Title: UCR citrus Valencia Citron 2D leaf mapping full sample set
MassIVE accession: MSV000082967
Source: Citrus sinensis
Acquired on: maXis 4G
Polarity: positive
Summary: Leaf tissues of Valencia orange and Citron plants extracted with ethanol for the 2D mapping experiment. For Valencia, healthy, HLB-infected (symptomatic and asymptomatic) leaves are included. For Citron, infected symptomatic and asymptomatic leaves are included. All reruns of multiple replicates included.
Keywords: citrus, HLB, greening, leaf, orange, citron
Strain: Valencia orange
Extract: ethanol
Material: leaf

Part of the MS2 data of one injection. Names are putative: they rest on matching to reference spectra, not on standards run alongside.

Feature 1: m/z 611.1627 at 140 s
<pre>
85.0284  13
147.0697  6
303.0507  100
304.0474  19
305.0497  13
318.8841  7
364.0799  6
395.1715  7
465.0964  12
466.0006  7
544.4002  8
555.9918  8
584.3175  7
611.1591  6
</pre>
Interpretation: Composition C27H31O16+; not identified further. Class: Flavonoids.
Peak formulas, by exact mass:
  611.1591 precursor
  395.1715 C20H27O8+
  305.0497 C11H13O10+
  303.0507 C15H11O7+
  85.0284 C4H5O2+

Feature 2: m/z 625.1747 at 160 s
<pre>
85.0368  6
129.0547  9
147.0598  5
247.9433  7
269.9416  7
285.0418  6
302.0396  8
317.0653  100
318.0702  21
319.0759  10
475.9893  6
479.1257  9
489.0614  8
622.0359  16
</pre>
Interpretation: Composition C28H33O16+; not identified further. Class: Flavonoids.
Peak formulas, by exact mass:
  317.0653 C16H13O7+
  129.0547 C6H9O3+

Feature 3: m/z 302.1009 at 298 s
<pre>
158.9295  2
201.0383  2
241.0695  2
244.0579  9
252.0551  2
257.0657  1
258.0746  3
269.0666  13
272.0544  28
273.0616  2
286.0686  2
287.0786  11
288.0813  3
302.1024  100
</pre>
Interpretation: Ion C16H16NO5+, likely [M+H]+ of C16H15NO5; structure open. Class: Quinolines and derivatives.
Candidates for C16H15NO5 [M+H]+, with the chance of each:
  Citrusinine I, COc1cc(O)c2c(=O)c3cccc(O)c3n(C)c2c1OC: 0.35
  Citpressine I, COc1cc(O)c2c(=O)c3ccc(O)c(OC)c3n(C)c2c1: 0.06
  not listed: 0.59
Peak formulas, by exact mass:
  302.1024 precursor
  286.0686 C15H12NO5+
  272.0544 C14H10NO5+
  258.0746 C14H12NO4+
  244.0579 C13H10NO4+

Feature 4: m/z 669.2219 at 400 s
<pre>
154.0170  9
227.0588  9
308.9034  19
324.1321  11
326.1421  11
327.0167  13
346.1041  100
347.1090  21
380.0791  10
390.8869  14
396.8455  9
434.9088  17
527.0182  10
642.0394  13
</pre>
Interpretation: Ion C38H34N2NaO8+, likely [2M+Na]+ of C19H17NO4; structure open. Class: Quinolines and derivatives. Another ion of the same compound would help confirm this.

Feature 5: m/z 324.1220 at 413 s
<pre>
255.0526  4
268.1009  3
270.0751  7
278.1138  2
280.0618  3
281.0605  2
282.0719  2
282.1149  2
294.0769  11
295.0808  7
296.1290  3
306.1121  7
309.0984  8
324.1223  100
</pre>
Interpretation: Ion formula probably C19H18NO4+. Class: Quinolines and derivatives.
Peak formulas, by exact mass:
  324.1223 precursor
  306.1121 C19H16NO3+
  296.1290 C18H18NO3+
  294.0769 C17H12NO4+
  280.0618 C16H10NO4+
  270.0751 C15H12NO4+

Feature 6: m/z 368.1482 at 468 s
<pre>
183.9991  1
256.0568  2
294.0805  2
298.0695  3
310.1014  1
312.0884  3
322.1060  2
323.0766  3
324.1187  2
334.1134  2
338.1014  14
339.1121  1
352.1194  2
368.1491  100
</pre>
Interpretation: Ion C21H22NO5+, likely [M+H]+ of C21H21NO5; structure open. Class: Quinolines and derivatives.
Peak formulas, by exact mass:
  368.1491 precursor
  352.1194 C20H18NO5+
  338.1014 C19H16NO5+
  322.1060 C19H16NO4+
  312.0884 C17H14NO5+
  298.0695 C16H12NO5+

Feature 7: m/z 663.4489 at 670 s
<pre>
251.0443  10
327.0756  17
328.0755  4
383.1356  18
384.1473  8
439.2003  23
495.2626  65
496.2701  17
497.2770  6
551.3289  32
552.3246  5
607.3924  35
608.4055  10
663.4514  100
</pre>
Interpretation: [M+H]+ of C42H63O4P. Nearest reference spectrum Tris(2,4-di-tert-butylphenyl)phosphate, CC(C)(C)c1ccc(OP(=O)(Oc2ccc(C(C)(C)C)cc2C(C)(C)C)Oc2ccc(C(C)(C)C)cc2C(C)(C)C)c(C(C)(C)C)c1; the fit is partial, so an isomer is as likely. Compound class: Organic acids and derivatives / Organic phosphoric acids and derivatives.
Peak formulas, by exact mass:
  663.4514 precursor
  607.3924 C38H56O4P+
  551.3289 C34H48O4P+
  497.2770 C30H42O4P+
  495.2626 C30H40O4P+
  439.2003 C26H32O4P+
  327.0756 C18H16O4P+
